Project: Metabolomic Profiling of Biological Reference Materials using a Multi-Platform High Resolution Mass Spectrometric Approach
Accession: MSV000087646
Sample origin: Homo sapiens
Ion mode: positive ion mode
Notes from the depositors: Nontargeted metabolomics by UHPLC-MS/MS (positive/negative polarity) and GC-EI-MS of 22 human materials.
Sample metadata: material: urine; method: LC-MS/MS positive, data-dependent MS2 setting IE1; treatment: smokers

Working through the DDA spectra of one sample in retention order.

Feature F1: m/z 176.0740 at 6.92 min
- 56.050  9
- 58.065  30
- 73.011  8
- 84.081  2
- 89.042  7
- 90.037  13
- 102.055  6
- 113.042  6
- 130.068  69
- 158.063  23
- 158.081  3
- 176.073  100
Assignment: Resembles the [M+H]+ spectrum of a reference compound (CC(O)CNC(CCS)C(=O)O, m/z 194.0845); the precursor differs by -H2O. Ion formula C7H14NO2S+. The link is tentative.
Assigned peaks: 56.050 C3H6N+; 58.065 C3H8N+; 73.011 C3H5S+; 84.081 C5H10N+; 89.042 C4H9S+; 90.037 C3H8NS+; 102.055 C4H8NO2+; 113.042 C6H9S+; 130.068 C6H12NS+; 158.063 C7H12NOS+; 176.073 precursor

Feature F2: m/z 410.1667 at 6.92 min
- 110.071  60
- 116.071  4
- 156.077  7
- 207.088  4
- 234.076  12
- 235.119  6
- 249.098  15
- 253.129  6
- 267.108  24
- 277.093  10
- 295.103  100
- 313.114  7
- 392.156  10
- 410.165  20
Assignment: Likely formula C17H23N5O7 ([M+H]+, ion C17H24N5O7+).
Ranked candidates for C17H23N5O7 [M+H]+: CC(=O)NC(CC(=O)O)C(=O)NC(Cc1cnc[nH]1)C(=O)N1CCCC1C(=O)O (in silico), p=0.22; something else, p=0.78
Assigned peaks: 110.071 C5H8N3+; 156.077 C6H10N3O2+; 234.076 C12H12NO4+; 235.119 C11H15N4O2+; 249.098 C11H13N4O3+; 267.108 C11H15N4O4+; 277.093 C12H13N4O4+; 295.103 C12H15N4O5+; 313.114 C12H17N4O6+; 392.156 C17H22N5O6+; 410.165 precursor

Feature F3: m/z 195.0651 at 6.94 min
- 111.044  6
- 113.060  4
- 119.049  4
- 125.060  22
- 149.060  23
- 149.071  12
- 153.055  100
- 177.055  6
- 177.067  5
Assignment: The ion is C10H11O4+.
Assigned peaks: 111.044 C6H7O2+; 125.060 C7H9O2+; 149.060 C9H9O2+; 153.055 C8H9O3+; 177.055 C10H9O3+

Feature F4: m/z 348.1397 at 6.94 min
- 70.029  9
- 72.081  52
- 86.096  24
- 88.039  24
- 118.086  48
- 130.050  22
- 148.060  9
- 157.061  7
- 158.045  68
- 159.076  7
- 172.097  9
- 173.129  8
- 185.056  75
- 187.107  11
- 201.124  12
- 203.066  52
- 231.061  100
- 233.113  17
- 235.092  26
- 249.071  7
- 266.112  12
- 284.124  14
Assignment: Likely formula C13H21N3O8 ([M+H]+, ion C13H22N3O8+).
Ranked candidates for C13H21N3O8 [M+H]+: Asp-Asp-Val, CC(C)C(NC(=O)C(CC(=O)O)NC(=O)C(N)CC(=O)O)C(=O)O, p=0.47; something else, p=0.53
Assigned peaks: 70.029 C3H4NO+; 72.081 C4H10N+; 86.096 C5H12N+; 88.039 C3H6NO2+; 118.086 C5H12NO2+; 130.050 C5H8NO3+; 148.060 C5H10NO4+; 157.061 C6H9N2O3+; 158.045 C6H8NO4+; 159.076 C6H11N2O3+; 172.097 C8H14NO3+; 173.129 C8H17N2O2+; 185.056 C7H9N2O4+; 187.107 C8H15N2O3+; 201.124 C9H17N2O3+; 203.066 C7H11N2O5+; 231.061 C8H11N2O6+; 233.113 C9H17N2O5+; 235.092 C8H15N2O6+; 249.071 C8H13N2O7+; 284.124 C12H18N3O5+

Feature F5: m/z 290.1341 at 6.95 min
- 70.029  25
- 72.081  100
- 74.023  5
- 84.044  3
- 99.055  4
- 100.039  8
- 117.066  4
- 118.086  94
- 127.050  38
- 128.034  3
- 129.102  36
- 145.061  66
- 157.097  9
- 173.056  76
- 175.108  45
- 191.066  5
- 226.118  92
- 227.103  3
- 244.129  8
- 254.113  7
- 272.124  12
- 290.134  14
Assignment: Likely formula C11H19N3O6 ([M+H]+, ion C11H20N3O6+).
Ranked candidates for C11H19N3O6 [M+H]+: Asp-Gly-Val, CC(C)C(NC(=O)CNC(=O)C(N)CC(=O)O)C(=O)O, p=0.14; CC(C)C(NC(=O)CNC(=O)CC(N)C(=O)O)C(=O)O (in silico), p=0.04; something else, p=0.82
Assigned peaks: 70.029 C3H4NO+; 72.081 C4H10N+; 74.023 C2H4NO2+; 99.055 C4H7N2O+; 100.039 C4H6NO2+; 118.086 C5H12NO2+; 127.050 C5H7N2O2+; 129.102 C6H13N2O+; 145.061 C5H9N2O3+; 157.097 C7H13N2O2+; 173.056 C6H9N2O4+; 175.108 C7H15N2O3+; 191.066 C6H11N2O5+; 226.118 C10H16N3O3+; 244.129 C10H18N3O4+; 254.113 C11H16N3O4+; 272.124 C11H18N3O5+; 290.134 precursor

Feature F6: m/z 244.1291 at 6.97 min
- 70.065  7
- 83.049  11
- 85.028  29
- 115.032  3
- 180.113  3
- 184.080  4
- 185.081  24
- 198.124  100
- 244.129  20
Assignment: The ion is C10H18N3O4+.
Assigned peaks: 70.065 C4H8N+; 83.049 C5H7O+; 85.028 C4H5O2+; 185.081 C9H13O4+; 198.124 C9H16N3O2+; 244.129 precursor

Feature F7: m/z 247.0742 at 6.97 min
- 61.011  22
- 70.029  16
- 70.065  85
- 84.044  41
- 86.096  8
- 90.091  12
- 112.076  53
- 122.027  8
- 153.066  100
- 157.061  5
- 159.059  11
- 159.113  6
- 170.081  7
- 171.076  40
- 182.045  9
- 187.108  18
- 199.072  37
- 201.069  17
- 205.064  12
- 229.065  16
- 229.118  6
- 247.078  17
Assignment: The ion is C9H15N2O4S+.
Assigned peaks: 61.011 C2H5S+; 70.029 C3H4NO+; 70.065 C4H8N+; 84.044 C4H6NO+; 86.096 C5H12N+; 90.091 C4H12NO+; 112.076 C6H10NO+; 122.027 C3H8NO2S+; 153.066 C7H9N2O2+; 157.061 C6H9N2O3+; 159.059 C6H11N2OS+; 159.113 C7H15N2O2+; 170.081 C8H12NO3+; 171.076 C7H11N2O3+; 182.045 C8H8NO4+; 187.108 C8H15N2O3+; 199.072 C8H11N2O4+; 201.069 C8H13N2O2S+; 205.064 C7H13N2O3S+; 229.065 C9H13N2O3S+

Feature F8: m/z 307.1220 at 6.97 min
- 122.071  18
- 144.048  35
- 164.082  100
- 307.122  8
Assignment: Likely formula C14H19N4O2S ([M]+, ion C14H19N4O2S+). Likely class: Diazines.
Ranked candidates for C14H19N4O2S [M]+: CC(=O)Nc1nc(C)ncc1C[n+]1csc(CCO)c1C (in silico), p=0.20; CC(=O)OCCc1sc[n+](Cc2cnc(C)nc2N)c1C, p=0.09; CC(=O)Nc1ccc(C[n+]2csc(CCO)c2C)c(N)n1, p=0.03; something else, p=0.68
Assigned peaks: 122.071 C6H8N3+; 144.048 C6H10NOS+; 164.082 C8H10N3O+; 307.122 precursor

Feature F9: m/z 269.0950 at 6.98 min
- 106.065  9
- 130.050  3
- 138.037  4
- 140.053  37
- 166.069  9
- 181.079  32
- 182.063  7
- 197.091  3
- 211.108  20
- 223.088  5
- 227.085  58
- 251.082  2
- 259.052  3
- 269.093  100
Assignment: Not annotated.

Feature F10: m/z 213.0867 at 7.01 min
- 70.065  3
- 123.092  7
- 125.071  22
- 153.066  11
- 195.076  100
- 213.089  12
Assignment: The ion is C9H13N2O4+.
Assigned peaks: 123.092 C7H11N2+; 125.071 C6H9N2O+; 153.066 C7H9N2O2+; 195.076 C9H11N2O3+; 213.089 precursor

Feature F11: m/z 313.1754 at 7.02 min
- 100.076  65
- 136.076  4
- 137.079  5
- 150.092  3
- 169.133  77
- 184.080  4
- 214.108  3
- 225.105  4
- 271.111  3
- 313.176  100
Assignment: Best ion formula, uncertain: C15H25N2O5+.
Assigned peaks: 100.076 C5H10NO+; 136.076 C8H10NO+; 150.092 C9H12NO+; 169.133 C9H17N2O+; 313.176 precursor

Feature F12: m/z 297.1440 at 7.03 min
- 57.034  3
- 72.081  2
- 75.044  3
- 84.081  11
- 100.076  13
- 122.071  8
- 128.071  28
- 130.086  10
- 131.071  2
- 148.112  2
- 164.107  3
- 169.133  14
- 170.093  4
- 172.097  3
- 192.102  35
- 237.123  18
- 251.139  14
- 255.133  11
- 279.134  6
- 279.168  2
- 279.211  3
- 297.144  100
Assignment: Likely formula C14H20N2O5 ([M+H]+, ion C14H21N2O5+).
Ranked candidates for C14H20N2O5 [M+H]+: CC(=O)NC(CCCCNCC(=O)c1ccco1)C(=O)O (in silico), p=0.21; something else, p=0.79
Assigned peaks: 57.034 C3H5O+; 72.081 C4H10N+; 75.044 C3H7O2+; 84.081 C5H10N+; 100.076 C5H10NO+; 128.071 C6H10NO2+; 130.086 C6H12NO2+; 131.071 C6H11O3+; 148.112 C10H14N+; 164.107 C10H14NO+; 169.133 C9H17N2O+; 172.097 C8H14NO3+; 192.102 C11H14NO2+; 237.123 C12H17N2O3+; 251.139 C13H19N2O3+; 255.133 C12H19N2O4+; 279.134 C14H19N2O4+; 297.144 precursor

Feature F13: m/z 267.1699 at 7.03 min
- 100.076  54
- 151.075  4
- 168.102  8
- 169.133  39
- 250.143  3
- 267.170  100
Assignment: Likely formula C14H22N2O3 ([M+H]+, ion C14H23N2O3+).
Assigned peaks: 100.076 C5H10NO+; 151.075 C9H11O2+; 168.102 C9H14NO2+; 169.133 C9H17N2O+; 250.143 C14H20NO3+; 267.170 precursor

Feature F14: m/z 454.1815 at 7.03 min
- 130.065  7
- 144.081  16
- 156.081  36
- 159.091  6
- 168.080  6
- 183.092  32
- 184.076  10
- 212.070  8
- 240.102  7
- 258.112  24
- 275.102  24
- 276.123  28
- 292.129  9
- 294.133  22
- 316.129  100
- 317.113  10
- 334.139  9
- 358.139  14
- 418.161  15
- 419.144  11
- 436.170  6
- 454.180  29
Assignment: Likely formula C20H27N3O9 ([M+H]+, ion C20H28N3O9+).
Assigned peaks: 130.065 C9H8N+; 144.081 C10H10N+; 156.081 C11H10N+; 159.091 C10H11N2+; 168.080 C12H10N+; 183.092 C12H11N2+; 184.076 C12H10NO+; 212.070 C13H10NO2+; 240.102 C15H14NO2+; 258.112 C15H16NO3+; 275.102 C14H15N2O4+; 276.123 C15H18NO4+; 292.129 C14H18N3O4+; 294.133 C15H20NO5+; 316.129 C16H18N3O4+; 317.113 C16H17N2O5+; 334.139 C16H20N3O5+; 358.139 C18H20N3O5+; 418.161 C20H24N3O7+; 419.144 C20H23N2O8+; 436.170 C20H26N3O8+; 454.180 precursor

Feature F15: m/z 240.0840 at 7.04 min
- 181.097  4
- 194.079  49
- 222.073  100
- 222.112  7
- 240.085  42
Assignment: Likely formula C9H15NO5 ([M+Na]+, ion C9H15NNaO5+). Another ion of the same compound would help confirm this.
Assigned peaks: 194.079 C8H13NNaO3+; 222.073 C9H13NNaO4+; 240.085 precursor

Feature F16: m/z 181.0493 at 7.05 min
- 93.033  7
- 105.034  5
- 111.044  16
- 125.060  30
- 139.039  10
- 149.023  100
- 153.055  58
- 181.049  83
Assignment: The ion is C9H9O4+. Likely class: Phenols.
Ranked candidates: Vanillylmandelic acid, COc1cc(C(O)C(=O)O)ccc1O as [M+H-H2O]+, p=0.30; 4-hydroxy-5-methoxyphthalaldehyde, COc1cc(C=O)c(C=O)cc1O as [M+H]+, p=0.05; 4-Hydroxy-5-methoxyisophthalaldehyde, COc1cc(C=O)cc(C=O)c1O as [M+H]+, p=0.05; something else, p=0.60
Assigned peaks: 93.033 C6H5O+; 105.034 C7H5O+; 111.044 C6H7O2+; 125.060 C7H9O2+; 139.039 C7H7O3+; 149.023 C8H5O3+; 153.055 C8H9O3+; 181.049 precursor

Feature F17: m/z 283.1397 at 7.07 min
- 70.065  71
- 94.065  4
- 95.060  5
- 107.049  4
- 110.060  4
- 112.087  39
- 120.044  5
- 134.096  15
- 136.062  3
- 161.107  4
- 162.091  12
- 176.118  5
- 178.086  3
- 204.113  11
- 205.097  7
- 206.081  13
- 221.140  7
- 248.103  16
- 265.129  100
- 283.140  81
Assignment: Likely formula C12H18N4O4 ([M+H]+, ion C12H19N4O4+). Likely class: Carboxylic acids and derivatives.
Ranked candidates for C12H18N4O4 [M+H]+: N=C(N)NCCCC(C(=O)O)n1c(C=O)ccc1CO (in silico), p=0.13; NC(N)=NCCCC(N=Cc1ccc(CO)o1)C(=O)O, p=0.09; something else, p=0.78
Assigned peaks: 70.065 C4H8N+; 95.060 C5H7N2+; 112.087 C5H10N3+; 120.044 C7H6NO+; 134.096 C9H12N+; 161.107 C10H13N2+; 162.091 C10H12NO+; 176.118 C10H14N3+; 204.113 C11H14N3O+; 205.097 C11H13N2O2+; 206.081 C11H12NO3+; 221.140 C11H17N4O+; 248.103 C12H14N3O3+; 265.129 C12H17N4O3+; 283.140 precursor

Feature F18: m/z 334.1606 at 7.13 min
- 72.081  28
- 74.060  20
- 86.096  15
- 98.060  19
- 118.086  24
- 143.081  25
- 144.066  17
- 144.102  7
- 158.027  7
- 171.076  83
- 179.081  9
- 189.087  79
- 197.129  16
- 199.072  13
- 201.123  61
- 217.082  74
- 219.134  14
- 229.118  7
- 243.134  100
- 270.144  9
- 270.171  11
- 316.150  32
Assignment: Likely formula C13H23N3O7 ([M+H]+, ion C13H24N3O7+).
Ranked candidates for C13H23N3O7 [M+H]+: Asp-Thr-Val, CC(C)C(NC(=O)C(NC(=O)C(N)CC(=O)O)C(C)O)C(=O)O, p=0.21; something else, p=0.79
Assigned peaks: 72.081 C4H10N+; 74.060 C3H8NO+; 86.096 C5H12N+; 98.060 C5H8NO+; 118.086 C5H12NO2+; 143.081 C6H11N2O2+; 144.066 C6H10NO3+; 144.102 C7H14NO2+; 171.076 C7H11N2O3+; 179.081 C9H11N2O2+; 189.087 C7H13N2O4+; 197.129 C10H17N2O2+; 199.072 C8H11N2O4+; 201.123 C9H17N2O3+; 217.082 C8H13N2O5+; 219.134 C9H19N2O4+; 229.118 C10H17N2O4+; 243.134 C11H19N2O4+; 270.144 C12H20N3O4+; 316.150 C13H22N3O6+

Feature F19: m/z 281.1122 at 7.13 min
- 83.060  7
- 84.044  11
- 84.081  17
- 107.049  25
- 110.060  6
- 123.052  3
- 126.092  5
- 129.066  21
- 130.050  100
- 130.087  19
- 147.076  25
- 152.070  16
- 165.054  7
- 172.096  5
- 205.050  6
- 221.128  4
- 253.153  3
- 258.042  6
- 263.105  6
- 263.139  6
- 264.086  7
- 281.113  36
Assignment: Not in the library, but it fragments like Phenylacetylglutamine (N=C(O)CCC(N=C(O)Cc1ccccc1)C(=O)O) offset by +15.9949 = +O. Likely C13H16N2O5, observed as [M+H]+. The scaffold is a hypothesis.
Assigned peaks: 83.060 C4H7N2+; 84.044 C4H6NO+; 84.081 C5H10N+; 107.049 C7H7O+; 129.066 C5H9N2O2+; 130.050 C5H8NO3+; 147.076 C5H11N2O3+; 152.070 C8H10NO2+; 264.086 C13H14NO5+; 281.113 precursor

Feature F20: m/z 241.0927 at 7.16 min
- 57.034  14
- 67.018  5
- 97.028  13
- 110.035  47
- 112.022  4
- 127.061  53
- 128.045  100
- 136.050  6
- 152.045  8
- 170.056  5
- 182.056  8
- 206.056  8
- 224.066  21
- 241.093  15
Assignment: Level 3: related to the [M+H]+ ion of Acadesine, N=C(O)c1ncn(C2OC(CO)C(O)C2O)c1N, with -H2O (-18.0106 Da). That gives C9H13N4O4+. The link is tentative.
Assigned peaks: 57.034 C3H5O+; 67.018 C4H3O+; 97.028 C5H5O2+; 110.035 C4H4N3O+; 127.061 C4H7N4O+; 128.045 C4H6N3O2+; 136.050 C6H6N3O+; 152.045 C6H6N3O2+; 170.056 C6H8N3O3+; 206.056 C9H8N3O3+; 224.066 C9H10N3O4+; 241.093 precursor

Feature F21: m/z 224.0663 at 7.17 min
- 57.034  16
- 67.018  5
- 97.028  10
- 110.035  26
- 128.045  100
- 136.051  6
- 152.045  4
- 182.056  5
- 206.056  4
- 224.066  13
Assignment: The ion is C9H10N3O4+.
Assigned peaks: 57.034 C3H5O+; 67.018 C4H3O+; 97.028 C5H5O2+; 110.035 C4H4N3O+; 128.045 C4H6N3O2+; 136.051 C6H6N3O+; 182.056 C7H8N3O3+; 224.066 precursor

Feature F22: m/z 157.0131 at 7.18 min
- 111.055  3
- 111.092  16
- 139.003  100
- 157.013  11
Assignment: Likely formula C6H4O5 ([M+H]+, ion C6H5O5+).
Ranked candidates for C6H4O5 [M+H]+: 2,5-Furandicarboxylic acid, O=C(O)c1ccc(C(=O)O)o1, p=0.20; 2-hydroxy-6-oxopyran-4-carboxylic acid, O=C(O)c1cc(O)oc(=O)c1, p=0.05; furo[2,3-d][1,3]dioxole-5-carboxylic acid, O=C(O)c1cc2c(o1)OCO2, p=0.03; something else, p=0.72

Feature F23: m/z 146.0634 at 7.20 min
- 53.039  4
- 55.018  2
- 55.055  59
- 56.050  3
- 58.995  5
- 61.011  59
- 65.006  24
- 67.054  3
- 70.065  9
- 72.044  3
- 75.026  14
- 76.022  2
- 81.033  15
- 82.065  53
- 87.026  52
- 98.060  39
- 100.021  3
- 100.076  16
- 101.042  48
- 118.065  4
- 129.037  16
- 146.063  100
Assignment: The ion is C6H12NOS+.
Assigned peaks: 53.039 C4H5+; 55.055 C4H7+; 56.050 C3H6N+; 58.995 C2H3S+; 61.011 C2H5S+; 65.006 CH5OS+; 67.054 C5H7+; 70.065 C4H8N+; 72.044 C3H6NO+; 75.026 C3H7S+; 81.033 C5H5O+; 82.065 C5H8N+; 87.026 C4H7S+; 98.060 C5H8NO+; 100.021 C4H6NS+; 100.076 C5H10NO+; 101.042 C5H9S+; 129.037 C6H9OS+; 146.063 precursor

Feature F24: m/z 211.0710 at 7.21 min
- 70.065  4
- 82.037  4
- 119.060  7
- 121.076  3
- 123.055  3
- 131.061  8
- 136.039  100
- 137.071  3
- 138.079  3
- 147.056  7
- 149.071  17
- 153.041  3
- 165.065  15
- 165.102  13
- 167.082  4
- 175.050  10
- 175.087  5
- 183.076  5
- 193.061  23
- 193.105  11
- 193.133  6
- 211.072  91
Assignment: Likely formula C9H10N2O4 ([M+H]+, ion C9H11N2O4+).
Assigned peaks: 70.065 C4H8N+; 119.060 C7H7N2+; 131.061 C8H7N2+; 136.039 C7H6NO2+; 147.056 C8H7N2O+; 149.071 C8H9N2O+; 165.065 C8H9N2O2+; 175.050 C9H7N2O2+; 183.076 C8H11N2O3+; 193.061 C9H9N2O3+; 211.072 precursor

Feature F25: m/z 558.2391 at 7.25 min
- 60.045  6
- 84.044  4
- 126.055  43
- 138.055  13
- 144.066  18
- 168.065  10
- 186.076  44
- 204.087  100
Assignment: The ion is C22H40NO15+. Likely class: Organooxygen compounds.
Assigned peaks: 60.045 C2H6NO+; 126.055 C6H8NO2+; 138.055 C7H8NO2+; 144.066 C6H10NO3+; 168.065 C8H10NO3+; 186.076 C8H12NO4+; 204.087 C8H14NO5+
